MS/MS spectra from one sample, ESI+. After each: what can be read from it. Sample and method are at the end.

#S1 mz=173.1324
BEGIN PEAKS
  173.1326:100 "C13H17+ precursor"
  131.0856:24 "C10H11+ (loss of C3H6)"
  145.1012:17 "C11H13+ (loss of C2H4)"
  158.1092:9 "C12H14+•"
  117.0702:8 "C9H9+ (loss of C4H8)"
  150.0140:5
  119.0858:4 "C9H11+ (loss of C4H6)"
  144.0935:3 "C11H12+•"
  105.0704:3 "C8H9+ (loss of C5H8)"
  93.0704:3 "C7H9+ (loss of C6H8)"
  91.0547:2 "C7H7+ (loss of C6H10)"
  122.0194:2
  143.0854:2 "C11H11+ (loss of C2H6)"
  81.0706:2 "C6H9+ (loss of C7H8)"
  129.0699:1 "C10H9+ (loss of C3H8)"
  72.0881:1
  67.0548:1 "C5H7+"
  146.1053:1
END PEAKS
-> Composition C13H17+; not identified further. Elutes at 4.5 min.

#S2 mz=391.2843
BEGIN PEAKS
  355.2628:100 "C24H35O2+ (loss of 2 H2O)"
  337.2522:36 "C24H33O+ (loss of 3 H2O)"
  159.1169:35 "C12H15+"
  373.2708:26
  354.2507:23
  147.1168:21 "C11H15+"
  161.1327:20 "C12H17+"
  372.2605:18
  135.1170:17 "C10H15+"
  145.1013:16 "C11H13+"
  391.2814:16 "C24H39O4+ precursor"
  95.0860:16 "C7H11+"
  109.1016:16 "C8H13+"
  173.1327:16 "C13H17+"
  107.0859:15 "C8H11+"
  105.0704:15 "C8H9+"
  81.0706:15 "C6H9+"
  133.1013:14 "C10H13+"
  199.1483:13 "C15H19+"
  213.1641:13 "C16H21+"
  121.1013:13 "C9H13+"
  119.0858:12 "C9H11+"
END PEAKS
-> Composition C24H39O4+; not identified further. Class: Steroids and steroid derivatives. Elutes at 4.5 min.

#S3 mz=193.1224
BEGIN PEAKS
  119.0858:100 "C9H11+ (loss of C3H6O2)"
  147.1168:77 "C11H15+ (loss of CH2O2)"
  193.1224:21 "C12H17O2+ precursor"
  105.0703:15 "C8H9+ (loss of C4H8O2)"
  175.1117:6 "C12H15O+ (loss of H2O)"
  148.1204:4
  91.0548:4
  135.0441:4
  137.0960:4
  120.0884:4
  93.0704:3
  133.1013:2
  55.0551:2
  58.0658:1
  117.0701:1
END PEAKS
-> Likely formula C12H16O2 ([M+H]+, ion C12H17O2+). Elutes at 4.6 min.

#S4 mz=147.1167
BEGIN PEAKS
  147.1168:100 "C11H15+ precursor"
  119.0858:51 "C9H11+ (loss of C2H4)"
  105.0703:50 "C8H9+ (loss of C3H6)"
  124.0151:22
  91.0547:19 "C7H7+ (loss of C4H8)"
  142.0250:4
  84.0814:4
  55.0551:4 "C4H7+ (loss of C7H8)"
  123.9647:4
  145.1012:4
  130.0288:3
  93.0703:3 "C7H9+ (loss of C4H6)"
  79.0549:3 "C6H7+ (loss of C5H8)"
  119.0493:3
  106.0736:3
  69.0706:3 "C5H9+ (loss of C6H6)"
  81.0705:3 "C6H9+ (loss of C5H6)"
  117.0702:2 "C9H9+ (loss of C2H6)"
  120.0890:2
  67.0549:2 "C5H7+ (loss of C6H8)"
  107.0861:2
  130.0862:1
END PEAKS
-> Composition C11H15+; not identified further. Elutes at 4.6 min.

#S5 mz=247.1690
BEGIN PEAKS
  173.1325:100 "C13H17+ (loss of C3H6O2)"
  247.1691:24 "C16H23O2+ precursor"
  201.1637:15 "C15H21+ (loss of CH2O2)"
  131.0856:7 "C10H11+"
  174.1359:7
  95.0860:6 "C7H11+"
  124.0871:6
  171.1170:6 "C13H15+ (loss of C3H8O2)"
  229.1590:6 "C16H21O+ (loss of H2O)"
  93.0703:5 "C7H9+"
  105.0703:5 "C8H9+"
  145.1013:5 "C11H13+"
  107.0859:4 "C8H11+"
  81.0707:3
  119.0860:3
  117.0702:3
  159.1171:2
  229.1218:2
  133.1014:2
  121.1013:2
  165.0908:2
  187.1123:2
END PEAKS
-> Composition C16H23O2+; not identified further. Elutes at 4.6 min.

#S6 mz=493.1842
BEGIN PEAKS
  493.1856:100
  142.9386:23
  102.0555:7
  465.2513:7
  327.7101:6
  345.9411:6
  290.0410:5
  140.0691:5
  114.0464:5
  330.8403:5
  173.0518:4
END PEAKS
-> Unknown. Elutes at 4.6 min.

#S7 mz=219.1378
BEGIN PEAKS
  145.1012:100 "C11H13+ (loss of C3H6O2)"
  173.1324:33 "C13H17+ (loss of CH2O2)"
  219.1379:23 "C14H19O2+ precursor"
  131.0856:10 "C10H11+ (loss of C4H8O2)"
  105.0703:7 "C8H9+"
  146.1058:6
  117.0701:6 "C9H9+"
  159.1170:5 "C12H15+ (loss of C2H4O2)"
  143.0853:5 "C11H11+ (loss of C3H8O2)"
  201.1271:4 "C14H17O+ (loss of H2O)"
  177.0910:3
  201.1641:3
  163.1119:3
  174.1358:3
  107.0854:2
  81.0704:2
  67.0551:2
  133.1012:2
  157.1021:2
  68.9415:2
  95.0861:2
  56.9655:2
END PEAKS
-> Composition C14H19O2+; not identified further. Elutes at 4.6 min.

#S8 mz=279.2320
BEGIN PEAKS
  95.0860:100 "C7H11+"
  81.0705:86 "C6H9+"
  279.2333:83 "C18H31O2+ precursor"
  67.0549:67 "C5H7+"
  109.1015:35 "C8H13+"
  137.1329:26 "C10H17+"
  69.0706:21 "C5H9+"
  121.1015:20 "C9H13+"
  135.1168:19 "C10H15+"
  107.0861:19 "C8H11+"
  93.0702:18 "C7H9+"
  123.1170:15 "C9H15+"
  149.0232:15
  149.1326:13 "C11H17+"
  131.0850:12 "C10H11+"
  159.1163:10
  83.0861:9 "C6H11+"
  173.1331:9
  161.1323:9 "C12H17+"
  133.1012:9 "C10H13+"
  147.1164:8 "C11H15+"
  151.1492:8 "C11H19+"
END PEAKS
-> Composition C18H31O2+; not identified further. Class: Fatty Acyls. Elutes at 4.6 min.

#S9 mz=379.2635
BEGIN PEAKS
  379.2625:100 "C26H35O2+ precursor"
  267.1743:47 "C19H23O+"
  361.2525:34 "C26H33O+ (loss of H2O)"
  227.1426:29 "C16H19O+"
  349.2537:23 "C25H33O+ (loss of CH2O)"
  237.1637:19 "C18H21+"
  241.1591:18 "C17H21O+"
  199.1486:17 "C15H19+"
  109.1015:17 "C8H13+"
  253.1587:16 "C18H21O+"
  139.1118:14 "C9H15O+"
  121.1014:13 "C9H13+"
  305.1913:13 "C22H25O+ (loss of C4H10O)"
  281.1898:12 "C20H25O+ (loss of C6H10O)"
  181.1007:11 "C14H13+"
  295.2038:10
  278.2032:9 "C21H26+•"
  279.1743:8 "C20H23O+"
  209.1327:8 "C16H17+"
  195.1167:7 "C15H15+"
  95.0859:6 "C7H11+"
  268.1785:5
END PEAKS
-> Level 4: C26H35O2+. Elutes at 4.6 min.

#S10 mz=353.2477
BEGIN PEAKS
  353.2475:100 "C24H33O2+ precursor"
  335.2367:39 "C24H31O+ (loss of H2O)"
  211.1479:17 "C16H19+"
  243.1741:13 "C17H23O+"
  271.1693:12 "C18H23O2+ (loss of C6H10)"
  317.2257:12 "C24H29+ (loss of 2 H2O)"
  235.1476:12 "C18H19+"
  157.1010:11 "C12H13+"
  229.1589:9 "C16H21O+"
  197.1329:9 "C15H17+"
  283.2055:9 "C20H27O+ (loss of C4H6O)"
  173.1327:9 "C13H17+"
  159.1171:9 "C12H15+"
  225.1637:8 "C17H21+"
  143.0849:8 "C11H11+"
  293.1903:8 "C21H25O+ (loss of C3H8O)"
  125.0963:7 "C8H13O+"
  253.1590:7 "C18H21O+"
  183.1171:7 "C14H15+"
  111.0808:7 "C7H11O+"
  81.0707:7 "C6H9+"
  185.1322:6 "C14H17+"
END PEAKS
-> Composition C24H33O2+; not identified further. Class: Steroids and steroid derivatives. Elutes at 4.6 min.

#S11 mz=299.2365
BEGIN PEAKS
  299.2365:100 "C21H31O+ precursor"
  281.2262:51 "C21H29+ (loss of H2O)"
  121.1013:24 "C9H13+"
  95.0861:22 "C7H11+"
  159.1166:20 "C12H15+"
  147.1173:17 "C11H15+"
  109.1015:16 "C8H13+"
  135.1168:16 "C10H15+"
  133.1015:15 "C10H13+"
  107.0863:14 "C8H11+"
  173.1322:13 "C13H17+"
  225.1637:13 "C17H21+ (loss of C4H10O)"
  81.0704:12 "C6H9+"
  185.1326:11 "C14H17+"
  241.1947:10 "C18H25+ (loss of C3H6O)"
  123.1172:10 "C9H15+"
  145.1011:10 "C11H13+"
  175.1111:10 "C12H15O+"
  149.1320:10 "C11H17+"
  171.1170:9 "C13H15+"
  123.0806:9 "C8H11O+"
  161.1323:8 "C12H17+"
END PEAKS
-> Composition C21H31O+; not identified further. Class: Steroids and steroid derivatives. Elutes at 4.7 min.
Ranked candidates for C21H32O2 [M+H-H2O]+: 5beta-pregnan-3,20-dione, CC(=O)C1CCC2C3CCC4CC(=O)CCC4(C)C3CCC12C: 15%; C=C1CCC2C3CCC4CC(C)(O)CCC4(C=O)C3CCC12C: 4%; not listed: 81%

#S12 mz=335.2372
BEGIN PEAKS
  335.2370:100 "C24H31O+ precursor"
  317.2278:11 "C24H29+ (loss of H2O)"
  159.1168:11 "C12H15+"
  145.1008:8 "C11H13+"
  279.1750:7 "C20H23O+ (loss of C4H8)"
  95.0860:6 "C7H11+"
  107.0859:5 "C8H11+"
  93.0705:5 "C7H9+"
  225.1640:5 "C17H21+"
  277.1957:5 "C21H25+ (loss of C3H6O)"
  81.0706:5 "C6H9+"
  157.1014:4 "C12H13+"
  199.1481:4 "C15H19+"
  147.1168:4 "C11H15+"
  293.1902:4 "C21H25O+ (loss of C3H6)"
  173.1325:4 "C13H17+"
  209.1328:4 "C16H17+"
  227.1436:3 "C16H19O+"
  253.1579:3
  105.0703:3 "C8H9+"
  197.1324:3 "C15H17+"
  119.0857:3 "C9H11+"
END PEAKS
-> Composition C24H31O+; not identified further. Elutes at 4.7 min.
Ranked candidates for C24H34O3 [M+H-2H2O]+: 3-Oxo-5beta-chola-7,11-dien-24-oic Acid, CC(CCC(=O)O)C1CCC2C3=CCC4CC(=O)CCC4(C)C3C=CC21C: 8%; CC12CCC(O)C=C1C1CC1C1C2CCC2(C)C1C1CC1C21CCC(O)O1: 4%; CC12CCC(O)CC1=CC(O)C1C2CCC2(C)C(C3=CCCC3)C(=O)CC12: 4%; not listed: 84%

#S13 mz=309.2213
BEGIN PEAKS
  309.2229:100 "C22H29O+ precursor"
  291.2109:34 "C22H27+ (loss of H2O)"
  251.1796:24 "C19H23+ (loss of C3H6O)"
  281.2255:10
  185.1334:9 "C14H17+"
  157.1018:8 "C12H13+"
  159.1177:8 "C12H15+"
  249.1650:8 "C19H21+ (loss of C3H8O)"
  211.1491:7 "C16H19+ (loss of C6H10O)"
  199.1489:7 "C15H19+"
  235.1493:7 "C18H19+ (loss of C4H10O)"
  81.0706:6 "C6H9+"
  197.1332:6 "C15H17+"
  253.1966:5
  95.0861:5 "C7H11+"
  263.1795:5 "C20H23+ (loss of C2H6O)"
  239.1805:5 "C18H23+ (loss of C4H6O)"
  221.1333:5 "C17H17+ (loss of C5H12O)"
  171.1174:5 "C13H15+"
  109.1015:5 "C8H13+"
  267.1764:5
  105.0704:5 "C8H9+"
END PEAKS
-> Composition C22H29O+; not identified further. Elutes at 4.7 min.

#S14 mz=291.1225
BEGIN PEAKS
  195.0653:100 "C10H11O4+ (loss of C6H8O)"
  177.0546:44 "C10H9O3+"
  291.1229:27 "C16H19O5+ precursor"
  245.1173:19 "C15H17O3+ (loss of CH2O2)"
  97.0653:18 "C6H9O+"
  273.1123:18 "C16H17O4+ (loss of H2O)"
  69.0706:17 "C5H9+"
  149.0597:15 "C9H9O2+"
  227.1065:7 "C15H15O2+ (loss of CH2O2 + H2O)"
  205.1228:7 "C13H17O2+ (loss of C3H2O3)"
  196.0682:6
  203.1068:6 "C13H15O2+ (loss of C3H4O3)"
  217.1222:6 "C14H17O2+ (loss of C2H2O3)"
  151.0755:5 "C9H11O2+"
  235.1480:4
  135.0804:4
  229.1230:4
  231.1008:3
  191.1070:3
  263.1285:3
  93.0703:3
  81.0705:3
END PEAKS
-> Likely formula C16H18O5 ([M+H]+, ion C16H19O5+). Elutes at 4.7 min.

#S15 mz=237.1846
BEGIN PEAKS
  95.0860:100 "C7H11+"
  109.1015:68 "C8H13+"
  237.1849:49 "C15H25O2+ precursor"
  121.1014:46 "C9H13+"
  81.0705:42 "C6H9+"
  224.1240:34
  123.1170:27 "C9H15+"
  107.0859:22 "C8H11+"
  177.1640:21 "C13H21+ (loss of C2H4O2)"
  137.1329:19 "C10H17+"
  67.0550:17 "C5H7+"
  219.0814:14
  135.1170:11 "C10H15+"
  83.0863:10 "C6H11+"
  56.9655:10
  215.1201:10
  93.0701:10 "C7H9+"
  105.0697:10 "C8H9+"
  181.0859:10
  177.1289:10
  69.0705:9 "C5H9+"
  219.1749:9 "C15H23O+ (loss of H2O)"
END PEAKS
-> Composition C15H25O2+; not identified further. Elutes at 4.7 min.

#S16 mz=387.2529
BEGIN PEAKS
  387.2523:100 "C24H35O4+ precursor"
  369.2419:82 "C24H33O3+ (loss of H2O)"
  351.2314:46 "C24H31O2+ (loss of 2 H2O)"
  133.1014:21 "C10H13+"
  119.0859:18 "C9H11+"
  175.1118:17 "C12H15O+"
  81.0704:17 "C6H9+"
  95.0860:16 "C7H11+"
  173.0961:14 "C12H13O+"
  159.1170:13 "C12H15+"
  333.2216:12 "C24H29O+ (loss of 3 H2O)"
  121.1013:11 "C9H13+"
  145.1009:11 "C11H13+"
  149.0962:11 "C10H13O+"
  147.1168:10 "C11H15+"
  105.0702:9 "C8H9+"
  135.1169:9 "C10H15+"
  107.0858:9 "C8H11+"
  173.1327:9 "C13H17+"
  239.1430:9
  163.1110:9 "C11H15O+"
  245.1536:8 "C16H21O2+"
END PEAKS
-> Level 3: related to the [M+H-2H2O]+ ion of Muricholic acid, CC(CCC(=O)O)C1CCC2C3C(O)C(O)C4CC(O)CCC4(C)C3CCC12C, with +O -H2 (+13.9793 Da). That gives C24H35O4+. The formula is firmer than the structure. Elutes at 4.8 min.

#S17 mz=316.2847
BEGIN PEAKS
  252.2685:100 "C17H34N+ (loss of CH2O2 + H2O)"
  270.2791:88 "C17H36NO+ (loss of CH2O2)"
  298.2736:28 "C18H36NO2+ (loss of H2O)"
  316.2842:28 "C18H38NO3+ precursor"
  83.0862:10 "C6H11+"
  109.1018:10 "C8H13+"
  95.0861:9 "C7H11+"
  81.0707:8 "C6H9+"
  69.0706:7 "C5H9+"
  97.1017:7 "C7H13+"
  67.0551:6 "C5H7+"
  55.0551:6 "C4H7+"
  56.0503:5 "C3H6N+"
  253.2717:5
  271.2831:5
  299.2766:5
  280.2641:4
  227.1810:3
  245.8973:3
  200.0726:3
  253.1956:3
  142.0488:3
END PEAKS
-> Likely formula C18H37NO3 ([M+H]+, ion C18H38NO3+). Elutes at 4.8 min.
Ranked candidates for C18H37NO3 [M+H]+: 2-amino-3-hydroxyoctadecanoic acid, CCCCCCCCCCCCCCCC(O)C(N)C(=O)O: 30%; 2-amino-18-hydroxyoctadecanoic acid, NC(CCCCCCCCCCCCCCCCO)C(=O)O: 11%; 2-amino-12-hydroxyoctadecanoic acid, CCCCCCC(O)CCCCCCCCCC(N)C(=O)O: 6%; not listed: 53%

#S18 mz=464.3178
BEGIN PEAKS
  75.0270:100 "C3H7S+"
  92.0533:32 "C3H10NS+"
  446.3094:12 "C27H44NO2S+ (loss of H2O)"
  107.0860:7 "C8H11+"
  416.3188:5
  95.0862:5 "C7H11+"
  337.2537:5 "C24H33O+"
  174.0956:5 "C8H16NOS+"
  159.1171:5 "C12H15+"
  147.1161:5 "C11H15+"
  227.1423:5
  155.0849:5 "C12H11+"
  464.3135:4
  323.1617:4
  133.1020:4 "C10H13+"
  76.0306:4
  67.0552:4 "C5H7+"
  161.1326:4 "C12H17+"
  119.0853:4
  171.1166:4
  234.8618:4
  131.0860:4
END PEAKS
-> Composition C27H46NO3S+; not identified further. Class: Steroids and steroid derivatives. Elutes at 4.8 min.

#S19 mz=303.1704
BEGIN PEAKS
  303.1700:100 "C17H23N2O3+ precursor"
  180.1019:72 "C10H14NO2+"
  124.0760:13 "C7H10NO+"
  136.1120:9 "C9H14N+"
  133.1014:7 "C10H13+"
  109.1016:6 "C8H13+"
  105.0700:6 "C8H9+"
  95.0860:6 "C7H11+"
  178.0866:6 "C10H12NO2+"
  141.9884:6
  79.0553:5 "C6H7+"
END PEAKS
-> Best ion formula, uncertain: C17H23N2O3+. Elutes at 4.8 min.

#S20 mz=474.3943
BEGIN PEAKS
  474.3939:100 "C30H52NO3+ precursor"
  84.0814:55
  109.1013:34 "C8H13+"
  95.0858:32 "C7H11+"
  135.0808:22 "C9H11O+"
  147.1167:18 "C11H15+"
  135.1165:17 "C10H15+"
  119.0858:16 "C9H11+"
  121.1017:16 "C9H13+"
  161.1320:15 "C12H17+"
  69.0705:14 "C5H9+"
  81.0705:14 "C6H9+"
  123.1170:14 "C9H15+"
  133.1014:13 "C10H13+"
  205.1584:11 "C14H21O+"
  173.1322:11 "C13H17+"
  203.1783:11
  161.0963:11 "C11H13O+"
  107.0860:10 "C8H11+"
  203.1427:9 "C14H19O+"
  189.1638:9 "C14H21+"
  201.1629:9
END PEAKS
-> Composition C30H52NO3+; not identified further. Elutes at 4.8 min.

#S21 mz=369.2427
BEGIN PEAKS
  369.2419:100 "C24H33O3+ precursor"
  351.2311:30 "C24H31O2+ (loss of H2O)"
  175.1118:16 "C12H15O+"
  173.0961:14 "C12H13O+"
  81.0705:13 "C6H9+"
  333.2209:12 "C24H29O+ (loss of 2 H2O)"
  157.1013:11 "C12H13+"
  145.1007:11 "C11H13+"
  105.0704:9 "C8H9+"
  159.1165:9 "C12H15+"
  147.1167:8 "C11H15+"
  209.1322:7 "C16H17+"
  107.0858:7 "C8H11+"
  95.0858:7 "C7H11+"
  133.1013:7 "C10H13+"
  121.1012:7 "C9H13+"
  93.0703:6 "C7H9+"
  143.0853:6 "C11H11+"
  227.1430:6 "C16H19O+"
  121.0647:5 "C8H9O+"
  181.1221:5 "C11H17O2+"
  159.0805:5 "C11H11O+"
END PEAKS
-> Composition C24H33O3+; not identified further. Class: Steroids and steroid derivatives. Possibly an in-source product of S16. Elutes at 4.8 min.

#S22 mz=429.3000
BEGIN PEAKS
  429.3038:100 "C27H41O4+ precursor"
  95.0860:94 "C7H11+"
  159.1168:88 "C12H15+"
  411.2870:76
  109.1015:71 "C8H13+"
  107.0860:69 "C8H11+"
  229.1582:57 "C16H21O+"
  147.1168:54 "C11H15+"
  81.0706:51 "C6H9+"
  145.1013:51 "C11H13+"
  383.2955:50 "C26H39O2+ (loss of CH2O2)"
  393.2775:46
  113.0964:45 "C7H13O+"
  69.0705:42 "C5H9+"
  365.2850:39 "C26H37O+ (loss of CH2O2 + H2O)"
  217.1589:39 "C15H21O+"
  93.0705:37 "C7H9+"
  253.1960:37 "C19H25+"
  121.1014:37 "C9H13+"
  133.1012:34 "C10H13+"
  197.1329:34 "C15H17+"
  101.0601:34 "C5H9O2+"
END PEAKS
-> Composition C27H41O4+; not identified further. Elutes at 4.8 min.

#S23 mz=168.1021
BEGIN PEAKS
  108.0811:100 "C7H10N+ (loss of C2H4O2)"
  168.1021:30 "C9H14NO2+ precursor"
  84.9603:22
  150.0915:11 "C9H12NO+ (loss of H2O)"
  55.0187:5 "C3H3O+"
  102.9706:4
  109.0840:4
  117.9604:3
  107.0861:3
  121.1013:3
  79.0551:3
  146.0350:3
END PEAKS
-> Likely formula C9H13NO2 ([M+H]+, ion C9H14NO2+). Elutes at 4.9 min.

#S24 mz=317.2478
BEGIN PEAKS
  317.2478:100 "C21H33O2+ precursor"
  149.1325:43 "C11H17+"
  299.2373:27 "C21H31O+ (loss of H2O)"
  107.0862:21 "C8H11+"
  257.2267:18 "C19H29+ (loss of C2H4O2)"
  135.1169:17 "C10H15+"
  81.0705:14 "C6H9+"
  95.0860:14 "C7H11+"
  93.0704:14 "C7H9+"
  109.1019:13 "C8H13+"
  161.1329:12 "C12H17+"
  180.1022:11
  281.2263:11 "C21H29+ (loss of 2 H2O)"
  147.1169:11 "C11H15+"
  121.1013:11 "C9H13+"
  67.0549:10 "C5H7+"
  159.1171:8 "C12H15+"
  119.0857:7 "C9H11+"
  175.1483:7 "C13H19+"
  167.1067:7 "C10H15O2+"
  255.2112:6 "C19H27+ (loss of C2H6O2)"
  271.2053:5 "C19H27O+ (loss of C2H6O)"
END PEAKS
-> Composition C21H33O2+; not identified further. Elutes at 4.9 min.

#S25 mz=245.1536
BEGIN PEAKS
  201.1275:100 "C14H17O+ (loss of C2H4O)"
  245.1537:90 "C16H21O2+ precursor"
  149.0962:72 "C10H13O+ (loss of C6H8O)"
  203.1431:38 "C14H19O+ (loss of C2H2O)"
  227.1432:32 "C16H19O+ (loss of H2O)"
  189.1278:10 "C13H17O+ (loss of C3H4O)"
  81.0705:6 "C6H9+"
  212.1204:6
  202.1306:5
  187.1130:5 "C13H15O+ (loss of C3H6O)"
  188.1196:5
  150.0998:4
  165.0914:4
  175.1122:4
  217.1586:4
  199.1479:3
  185.1323:3
  204.1465:3
  157.1013:2
  186.1052:2
  228.1453:2
  227.1783:2
END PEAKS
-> Composition C16H21O2+; not identified further. Class: Benzopyrans. Elutes at 4.9 min.

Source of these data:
Organism or sample type: Rattus norvegicus
MS platform: Q Exactive
Material: feces
Method: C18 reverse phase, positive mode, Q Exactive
Sleep: ad libitum
Treatment: prebiotic diet (GOS and polydextrose)
Extract: methanol-water methanol-water (1:1)
Strain: Sprague Dawley
Latitude and longitude as deposited: 42.06 N, 87.67 W
Time: time point 3
Title: ONR Primary - Stool and Plasma
